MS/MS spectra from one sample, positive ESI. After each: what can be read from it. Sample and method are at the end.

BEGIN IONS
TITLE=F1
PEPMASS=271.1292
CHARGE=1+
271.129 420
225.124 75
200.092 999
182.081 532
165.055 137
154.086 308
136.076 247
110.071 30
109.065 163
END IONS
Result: Ion C12H19N2O5+, likely [M+H]+ of C12H18N2O5; structure open. Class: Carboxylic acids and derivatives. (p = 0.97). Eluted at 0.5 min.
Annotated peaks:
  109.065 C7H9O+
  136.076 C8H10NO+
  154.086 C8H12NO2+
  165.055 C9H9O3+
  182.081 C9H12NO3+ (C3H7NO2 lost)
  200.092 C9H14NO4+ (C3H5NO lost)
  225.124 C11H17N2O3+ (CH2O2 lost)
  271.129 precursor
Possible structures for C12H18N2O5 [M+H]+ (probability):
  Bacilysin, CC(N)C(=O)NC(CC1CCC(=O)C2OC12)C(=O)O (0.48)
  CC(N)C(=O)OC(=O)C(N)CC1CCC(=O)C2OC12 (0.06)
  CC(N)C(=O)NC1(CC(=O)O)CCC2C(C(=O)O)C21 (0.05)
  not listed (0.41)

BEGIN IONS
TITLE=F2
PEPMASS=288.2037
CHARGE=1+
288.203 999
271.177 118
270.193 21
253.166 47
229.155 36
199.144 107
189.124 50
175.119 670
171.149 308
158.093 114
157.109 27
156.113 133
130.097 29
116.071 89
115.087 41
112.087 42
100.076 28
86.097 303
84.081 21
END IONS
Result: C12H25N5O3, [M+H]+: isoleucylarginine or an isomer (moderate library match). CCC(C)C(N)C(=O)NC(CCCN=C(N)N)C(=O)O. Eluted at 0.5 min.
Annotated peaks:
  84.081 C5H10N+
  86.097 C5H12N+
  100.076 C5H10NO+
  112.087 C5H10N3+
  115.087 C5H11N2O+
  116.071 C5H10NO2+
  130.097 C5H12N3O+
  156.113 C7H14N3O+
  157.109 C6H13N4O+
  158.093 C6H12N3O2+
  175.119 C6H15N4O2+
  229.155 C11H21N2O3+ (CH5N3 lost)
  253.166 C12H21N4O2+ (H2O + NH3 lost)
  270.193 C12H24N5O2+ (H2O lost)
  288.203 precursor

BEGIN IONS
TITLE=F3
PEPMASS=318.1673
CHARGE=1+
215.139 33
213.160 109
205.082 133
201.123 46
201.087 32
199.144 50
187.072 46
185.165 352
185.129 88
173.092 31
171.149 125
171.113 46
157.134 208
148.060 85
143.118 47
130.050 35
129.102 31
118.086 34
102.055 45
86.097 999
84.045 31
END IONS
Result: Ion C13H24N3O6+, likely [M+H]+ of C13H23N3O6; structure open. Class: Polypeptides. (p = 1.00). Eluted at 0.5 min.
Annotated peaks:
  86.097 C5H12N+
  102.055 C4H8NO2+
  143.118 C7H15N2O+
  148.060 C5H10NO4+
  157.134 C8H17N2O+
  171.113 C8H15N2O2+
  171.149 C9H19N2O+
  185.129 C9H17N2O2+
  185.165 C10H21N2O+
  187.072 C7H11N2O4+
  199.144 C10H19N2O2+
  201.123 C9H17N2O3+
  205.082 C7H13N2O5+
  213.160 C11H21N2O2+

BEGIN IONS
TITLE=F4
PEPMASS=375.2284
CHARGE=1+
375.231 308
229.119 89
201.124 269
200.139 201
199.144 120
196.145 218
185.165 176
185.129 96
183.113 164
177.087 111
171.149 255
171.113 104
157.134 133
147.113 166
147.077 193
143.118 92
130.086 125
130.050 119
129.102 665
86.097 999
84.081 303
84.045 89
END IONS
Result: Level 4: C21H30N2O4 | [M+H]+. Eluted at 0.6 min.
Annotated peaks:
  84.045 C4H6NO+
  84.081 C5H10N+
  86.097 C5H12N+
  129.102 C6H13N2O+
  130.050 C5H8NO3+
  130.086 C6H12NO2+
  143.118 C7H15N2O+
  147.077 C5H11N2O3+
  147.113 C6H15N2O2+
  157.134 C8H17N2O+
  171.113 C8H15N2O2+
  171.149 C9H19N2O+
  177.087 C6H13N2O4+
  183.113 C9H15N2O2+
  185.129 C9H17N2O2+
  185.165 C10H21N2O+
  199.144 C10H19N2O2+
  201.124 C9H17N2O3+
  229.119 C10H17N2O4+
  375.231 precursor

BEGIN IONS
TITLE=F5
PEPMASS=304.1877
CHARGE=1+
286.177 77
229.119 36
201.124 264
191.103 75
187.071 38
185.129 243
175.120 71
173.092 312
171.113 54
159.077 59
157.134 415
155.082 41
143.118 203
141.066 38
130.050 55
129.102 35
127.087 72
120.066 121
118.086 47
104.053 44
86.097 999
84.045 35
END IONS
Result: Ion C13H26N3O5+, likely [M+H]+ of C13H25N3O5; structure open. Class: Polypeptides. (p = 0.96). Eluted at 0.6 min.
Annotated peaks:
  86.097 C5H12N+
  118.086 C5H12NO2+
  120.066 C4H10NO3+
  127.087 C6H11N2O+
  130.050 C5H8NO3+
  143.118 C7H15N2O+
  155.082 C7H11N2O2+
  157.134 C8H17N2O+
  159.077 C6H11N2O3+
  171.113 C8H15N2O2+
  173.092 C7H13N2O3+
  185.129 C9H17N2O2+
  191.103 C7H15N2O4+
  201.124 C9H17N2O3+
  286.177 C13H24N3O4+ (H2O lost)

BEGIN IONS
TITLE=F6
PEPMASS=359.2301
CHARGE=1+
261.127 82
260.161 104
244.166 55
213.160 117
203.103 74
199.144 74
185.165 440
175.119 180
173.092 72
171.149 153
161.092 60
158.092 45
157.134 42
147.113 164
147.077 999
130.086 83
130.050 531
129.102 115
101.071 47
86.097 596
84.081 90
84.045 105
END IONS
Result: Ion C16H31N4O5+, likely [M+H]+ of C16H30N4O5; structure open. Class: Polypeptides. (p = 0.99). Eluted at 0.6 min.
Annotated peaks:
  84.045 C4H6NO+
  84.081 C5H10N+
  86.097 C5H12N+
  101.071 C4H9N2O+
  129.102 C6H13N2O+
  130.050 C5H8NO3+
  130.086 C6H12NO2+
  147.077 C5H11N2O3+
  147.113 C6H15N2O2+
  157.134 C8H17N2O+
  158.092 C6H12N3O2+
  161.092 C6H13N2O3+
  171.149 C9H19N2O+
  173.092 C7H13N2O3+
  175.119 C6H15N4O2+
  185.165 C10H21N2O+
  199.144 C10H19N2O2+
  203.103 C8H15N2O4+
  213.160 C11H21N2O2+
  244.166 C11H22N3O3+
  260.161 C11H22N3O4+ (C5H9NO lost)

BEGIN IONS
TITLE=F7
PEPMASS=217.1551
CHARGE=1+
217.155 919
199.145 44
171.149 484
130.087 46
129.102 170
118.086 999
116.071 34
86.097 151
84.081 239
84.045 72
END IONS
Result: Ion C10H21N2O3+, likely [M+H]+ of C10H20N2O3; structure open. Class: Carboxylic acids and derivatives. (p = 0.98). Eluted at 0.6 min.
Annotated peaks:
  84.045 C4H6NO+
  84.081 C5H10N+
  86.097 C5H12N+
  118.086 C5H12NO2+ (C5H9NO lost)
  129.102 C6H13N2O+ (C4H8O2 lost)
  130.087 C6H12NO2+ (C4H9NO lost)
  171.149 C9H19N2O+ (CH2O2 lost)
  199.145 C10H19N2O2+ (H2O lost)
  217.155 precursor

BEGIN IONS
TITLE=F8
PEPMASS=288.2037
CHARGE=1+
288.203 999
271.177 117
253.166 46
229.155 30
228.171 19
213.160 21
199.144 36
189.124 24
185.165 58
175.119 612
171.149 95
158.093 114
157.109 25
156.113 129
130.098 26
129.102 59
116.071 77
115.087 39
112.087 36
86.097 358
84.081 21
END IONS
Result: Tentative: isoleucylarginine (C12H25N5O3, [M+H]+), C(N)(C(=O)NC(CCCN=C(N)N)C(=O)O)C(C)CC, or a close isomer. Class: Organic acids and derivatives / Carboxylic acids and derivatives. Eluted at 0.6 min.
Annotated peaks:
  84.081 C5H10N+
  86.097 C5H12N+
  112.087 C5H10N3+
  115.087 C5H11N2O+
  116.071 C5H10NO2+
  129.102 C6H13N2O+
  130.098 C5H12N3O+
  156.113 C7H14N3O+
  157.109 C6H13N4O+
  158.093 C6H12N3O2+
  175.119 C6H15N4O2+
  228.171 C11H22N3O2+ (CH4N2O lost)
  229.155 C11H21N2O3+ (CH5N3 lost)
  253.166 C12H21N4O2+ (H2O + NH3 lost)
  288.203 precursor

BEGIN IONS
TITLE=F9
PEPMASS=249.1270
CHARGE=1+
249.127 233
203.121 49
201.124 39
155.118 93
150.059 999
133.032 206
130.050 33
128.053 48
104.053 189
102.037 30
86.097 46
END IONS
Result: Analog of Met-C6:0 (CCCCCC(=O)NC(CCSC)C(=O)O); mass difference +0.9952, +N -CH. That gives C10H20N2O3S ([M+H]+). The link is tentative. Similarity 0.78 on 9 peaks. Eluted at 0.6 min.
Annotated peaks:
  86.097 C5H12N+
  104.053 C4H10NS+
  133.032 C5H9O2S+
  150.059 C5H12NO2S+ (C5H9NO lost)
  155.118 C8H15N2O+ (C2H6O2S lost)
  201.124 C9H17N2O3+ (CH4S lost)
  203.121 C9H19N2OS+ (CH2O2 lost)
  249.127 precursor

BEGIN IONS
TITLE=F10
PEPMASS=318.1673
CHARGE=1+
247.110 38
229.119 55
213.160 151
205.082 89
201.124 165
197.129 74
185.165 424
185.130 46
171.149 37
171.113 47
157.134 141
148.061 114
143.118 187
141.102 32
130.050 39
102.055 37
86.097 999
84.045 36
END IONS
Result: Ion C13H24N3O6+, likely [M+H]+ of C13H23N3O6; structure open. (p = 1.00). Eluted at 0.6 min.
Annotated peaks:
  86.097 C5H12N+
  143.118 C7H15N2O+
  148.061 C5H10NO4+
  157.134 C8H17N2O+
  171.113 C8H15N2O2+
  185.130 C9H17N2O2+
  185.165 C10H21N2O+
  197.129 C10H17N2O2+
  201.124 C9H17N2O3+
  205.082 C7H13N2O5+
  213.160 C11H21N2O2+
  229.119 C10H17N2O4+ (C3H7NO2 lost)

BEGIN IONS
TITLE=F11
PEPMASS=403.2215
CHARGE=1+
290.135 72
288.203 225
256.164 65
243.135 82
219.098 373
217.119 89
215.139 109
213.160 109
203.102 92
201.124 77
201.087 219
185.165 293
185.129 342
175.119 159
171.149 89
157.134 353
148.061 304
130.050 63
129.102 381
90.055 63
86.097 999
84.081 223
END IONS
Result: Ion C17H31N4O7+, likely [M+H]+ of C17H30N4O7; structure open. Class: Polypeptides. (p = 0.93). Eluted at 0.6 min.
Annotated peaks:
  84.081 C5H10N+
  86.097 C5H12N+
  90.055 C3H8NO2+
  129.102 C6H13N2O+
  130.050 C5H8NO3+
  148.061 C5H10NO4+
  157.134 C8H17N2O+
  171.149 C9H19N2O+
  175.119 C6H15N4O2+
  185.129 C9H17N2O2+
  185.165 C10H21N2O+
  201.087 C8H13N2O4+
  201.124 C9H17N2O3+
  203.102 C8H15N2O4+
  213.160 C11H21N2O2+
  215.139 C10H19N2O3+
  217.119 C9H17N2O4+
  219.098 C8H15N2O5+
  243.135 C11H19N2O4+
  290.135 C11H20N3O6+
Possible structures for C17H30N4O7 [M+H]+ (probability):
  CC(C)CC(N)C(=O)NC(C)C(=O)NC(C)C(=O)NC(CCC(=O)O)C(=O)O (in silico) (0.06)
  CC(C)CC(NC(=O)C(C)N)C(=O)NC(C)C(=O)NC(CCC(=O)O)C(=O)O (0.05)
  CCC(C)C(N)C(=O)NC(C)C(=O)NC(C)C(=O)NC(CCC(=O)O)C(=O)O (in silico) (0.03)
  not listed (0.86)

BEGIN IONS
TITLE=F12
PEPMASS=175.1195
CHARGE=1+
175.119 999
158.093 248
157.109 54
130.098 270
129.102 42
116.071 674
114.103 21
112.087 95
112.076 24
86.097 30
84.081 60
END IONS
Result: Ion formula C6H15N4O2+; adduct and structure open. (p = 1.00). Eluted at 0.7 min.
Annotated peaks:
  84.081 C5H10N+ (CH5N3O2 lost)
  86.097 C5H12N+ (CH3N3O2 lost)
  112.087 C5H10N3+ (CH5NO2 lost)
  116.071 C5H10NO2+ (CH5N3 lost)
  130.098 C5H12N3O+ (CH3NO lost)
  157.109 C6H13N4O+ (H2O lost)
  158.093 C6H12N3O2+ (NH3 lost)
  175.119 precursor

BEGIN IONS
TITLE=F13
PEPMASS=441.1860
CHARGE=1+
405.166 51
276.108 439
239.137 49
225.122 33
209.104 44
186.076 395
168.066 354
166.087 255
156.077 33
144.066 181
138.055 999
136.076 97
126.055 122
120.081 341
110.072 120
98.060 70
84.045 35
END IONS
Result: Ion C20H29N2O9+, likely [M+H]+ of C20H28N2O9; structure open. (p = 0.98). Eluted at 0.7 min.
Annotated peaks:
  98.060 C5H8NO+
  120.081 C8H10N+
  126.055 C6H8NO2+
  136.076 C8H10NO+
  138.055 C7H8NO2+
  144.066 C6H10NO3+
  166.087 C9H12NO2+
  168.066 C8H10NO3+
  186.076 C8H12NO4+
  276.108 C11H18NO7+
  405.166 C20H25N2O7+ (2 H2O lost)

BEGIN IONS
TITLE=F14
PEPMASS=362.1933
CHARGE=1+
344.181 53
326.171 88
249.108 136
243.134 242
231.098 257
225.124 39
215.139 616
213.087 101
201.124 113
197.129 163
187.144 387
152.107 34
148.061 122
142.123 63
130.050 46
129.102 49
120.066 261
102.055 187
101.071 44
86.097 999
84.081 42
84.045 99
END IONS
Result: Ion C15H28N3O7+, likely [M+H]+ of C15H27N3O7; structure open. (p = 0.99). Eluted at 0.7 min.
Annotated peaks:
  84.045 C4H6NO+
  84.081 C5H10N+
  86.097 C5H12N+
  101.071 C4H9N2O+
  102.055 C4H8NO2+
  120.066 C4H10NO3+
  129.102 C6H13N2O+
  130.050 C5H8NO3+
  142.123 C8H16NO+
  148.061 C5H10NO4+
  187.144 C9H19N2O2+
  197.129 C10H17N2O2+
  201.124 C9H17N2O3+
  213.087 C9H13N2O4+
  215.139 C10H19N2O3+
  231.098 C9H15N2O5+
  243.134 C11H19N2O4+
  249.108 C9H17N2O6+
  326.171 C15H24N3O5+ (2 H2O lost)
  344.181 C15H26N3O6+ (H2O lost)
Possible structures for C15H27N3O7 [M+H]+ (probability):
  Leu-Thr-Glu, CC(C)CC(N)C(=O)NC(C(=O)NC(CCC(=O)O)C(=O)O)C(C)O (0.12)
  Ile-Thr-Glu, CCC(C)C(N)C(=O)NC(C(=O)NC(CCC(=O)O)C(=O)O)C(C)O (0.09)
  not listed (0.79)

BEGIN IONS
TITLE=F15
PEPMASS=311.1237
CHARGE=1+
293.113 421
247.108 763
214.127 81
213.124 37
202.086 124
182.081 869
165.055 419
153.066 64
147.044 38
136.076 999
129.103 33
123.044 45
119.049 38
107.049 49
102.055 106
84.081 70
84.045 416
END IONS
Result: C14H18N2O6, seen as [M+H]+. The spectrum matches alpha-Glutamyl-Tyrosine, NC(CCC(=O)O)C(=O)NC(Cc1ccc(O)cc1)C(=O)O (MSI level 2). Belongs to Organic acids and derivatives / Carboxylic acids and derivatives. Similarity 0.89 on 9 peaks. Eluted at 0.7 min.
Annotated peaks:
  84.045 C4H6NO+
  102.055 C4H8NO2+ from *C(N)CCC(=O)O
  136.076 C8H10NO+ tyrosine immonium
  153.066 C7H9N2O2+
  165.055 C9H9O3+ from *C(Cc1ccc(O)cc1)C(=O)O
  182.081 C9H12NO3+ from *NC(Cc1ccc(O)cc1)C(=O)O
  202.086 C12H12NO2+
  247.108 C13H15N2O3+ (CH2O2 + H2O lost)
  293.113 C14H17N2O5+ (H2O lost)

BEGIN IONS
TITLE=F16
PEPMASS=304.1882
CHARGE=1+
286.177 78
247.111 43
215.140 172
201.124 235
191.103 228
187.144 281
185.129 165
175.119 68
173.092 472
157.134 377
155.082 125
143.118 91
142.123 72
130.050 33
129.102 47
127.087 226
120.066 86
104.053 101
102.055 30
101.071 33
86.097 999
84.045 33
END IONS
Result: Ion C13H26N3O5+, likely [M+H]+ of C13H25N3O5; structure open. Class: Polypeptides. (p = 1.00). Eluted at 0.7 min.
Annotated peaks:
  86.097 C5H12N+
  120.066 C4H10NO3+
  127.087 C6H11N2O+
  129.102 C6H13N2O+
  142.123 C8H16NO+
  143.118 C7H15N2O+
  155.082 C7H11N2O2+
  157.134 C8H17N2O+
  173.092 C7H13N2O3+
  185.129 C9H17N2O2+
  187.144 C9H19N2O2+
  191.103 C7H15N2O4+
  201.124 C9H17N2O3+
  215.140 C10H19N2O3+ (C3H7NO2 lost)
  286.177 C13H24N3O4+ (H2O lost)

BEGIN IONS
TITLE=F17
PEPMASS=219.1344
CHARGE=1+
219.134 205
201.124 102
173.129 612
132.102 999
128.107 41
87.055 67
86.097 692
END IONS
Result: C9H18N2O4, seen as [M+H]+. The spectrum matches Serylleucine, CC(C)CC(NC(=O)C(N)CO)C(=O)O (MSI level 2). A positional isomer or stereoisomer could give the same spectrum. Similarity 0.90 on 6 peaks. Eluted at 0.7 min.
Annotated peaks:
  86.097 C5H12N+
  87.055 C3H7N2O+
  132.102 C6H14NO2+ (C3H5NO2 lost)
  173.129 C8H17N2O2+ (CH2O2 lost)
  201.124 C9H17N2O3+ (H2O lost)
  219.134 precursor

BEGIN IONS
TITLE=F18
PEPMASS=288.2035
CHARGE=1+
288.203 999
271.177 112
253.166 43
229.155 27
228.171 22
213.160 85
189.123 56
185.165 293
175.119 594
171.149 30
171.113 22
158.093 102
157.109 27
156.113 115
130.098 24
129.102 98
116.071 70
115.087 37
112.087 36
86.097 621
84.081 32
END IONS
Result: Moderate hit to isoleucylarginine, CCC(C)C(N)C(=O)NC(CCCN=C(N)N)C(=O)O; C12H25N5O3 as [M+H]+. The formula is firmer than the structure. Eluted at 0.7 min.
Annotated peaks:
  84.081 C5H10N+
  86.097 C5H12N+
  112.087 C5H10N3+
  115.087 C5H11N2O+
  116.071 C5H10NO2+
  129.102 C6H13N2O+
  130.098 C5H12N3O+
  156.113 C7H14N3O+
  157.109 C6H13N4O+
  158.093 C6H12N3O2+
  175.119 C6H15N4O2+
  228.171 C11H22N3O2+ (CH4N2O lost)
  229.155 C11H21N2O3+ (CH5N3 lost)
  253.166 C12H21N4O2+ (H2O + NH3 lost)
  288.203 precursor

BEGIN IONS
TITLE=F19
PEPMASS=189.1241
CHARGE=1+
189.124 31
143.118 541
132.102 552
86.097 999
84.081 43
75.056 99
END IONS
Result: Ion C8H17N2O3+, likely [M+H]+ of C8H16N2O3; structure open. Class: Carboxylic acids and derivatives. (p = 0.98). Eluted at 0.7 min.
Annotated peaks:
  75.056 C2H7N2O+
  84.081 C5H10N+
  86.097 C5H12N+
  132.102 C6H14NO2+ (C2H3NO lost)
  143.118 C7H15N2O+ (CH2O2 lost)
  189.124 precursor
Possible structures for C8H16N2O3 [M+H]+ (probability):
  Gly-Ile, CCC(C)C(NC(=O)CN)C(=O)O (0.16)
  Gly-Leu, CC(C)CC(NC(=O)CN)C(=O)O (0.12)
  not listed (0.72)

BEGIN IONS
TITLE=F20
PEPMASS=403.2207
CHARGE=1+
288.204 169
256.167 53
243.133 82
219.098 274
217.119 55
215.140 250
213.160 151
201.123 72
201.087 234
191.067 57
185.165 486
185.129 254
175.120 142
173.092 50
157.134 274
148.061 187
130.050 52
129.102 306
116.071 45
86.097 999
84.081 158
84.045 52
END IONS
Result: Ion C17H31N4O7+, likely [M+H]+ of C17H30N4O7; structure open. Class: Polypeptides. (p = 0.94). Eluted at 0.7 min.
Annotated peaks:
  84.045 C4H6NO+
  84.081 C5H10N+
  86.097 C5H12N+
  116.071 C5H10NO2+
  129.102 C6H13N2O+
  130.050 C5H8NO3+
  148.061 C5H10NO4+
  157.134 C8H17N2O+
  173.092 C7H13N2O3+
  175.120 C6H15N4O2+
  185.129 C9H17N2O2+
  185.165 C10H21N2O+
  191.067 C6H11N2O5+
  201.087 C8H13N2O4+
  201.123 C9H17N2O3+
  213.160 C11H21N2O2+
  215.140 C10H19N2O3+
  217.119 C9H17N2O4+
  219.098 C8H15N2O5+
  243.133 C11H19N2O4+
Possible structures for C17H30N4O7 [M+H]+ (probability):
  CC(C)CC(N)C(=O)NC(C)C(=O)NC(C)C(=O)NC(CCC(=O)O)C(=O)O (in silico) (0.06)
  CC(C)CC(NC(=O)C(C)N)C(=O)NC(C)C(=O)NC(CCC(=O)O)C(=O)O (0.05)
  CCC(C)C(N)C(=O)NC(C)C(=O)NC(C)C(=O)NC(CCC(=O)O)C(=O)O (in silico) (0.03)
  not listed (0.86)

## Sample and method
Source: Bacillus subtilis
Instrument: Q Exactive
Study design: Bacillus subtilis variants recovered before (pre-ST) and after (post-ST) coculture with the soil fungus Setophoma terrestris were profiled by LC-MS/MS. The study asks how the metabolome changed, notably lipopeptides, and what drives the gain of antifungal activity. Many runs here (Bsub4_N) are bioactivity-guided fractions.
Preparation in this study: Cells grown in LB, quenched in cold methanol, sonicated, dried, resuspended in 50% methanol with 1% formic acid. Q Exactive, C18 Kinetex column, water/acetonitrile with formic acid gradient, positive mode data-dependent MS/MS.
Dataset: Bacillus-Fungus interaction IV
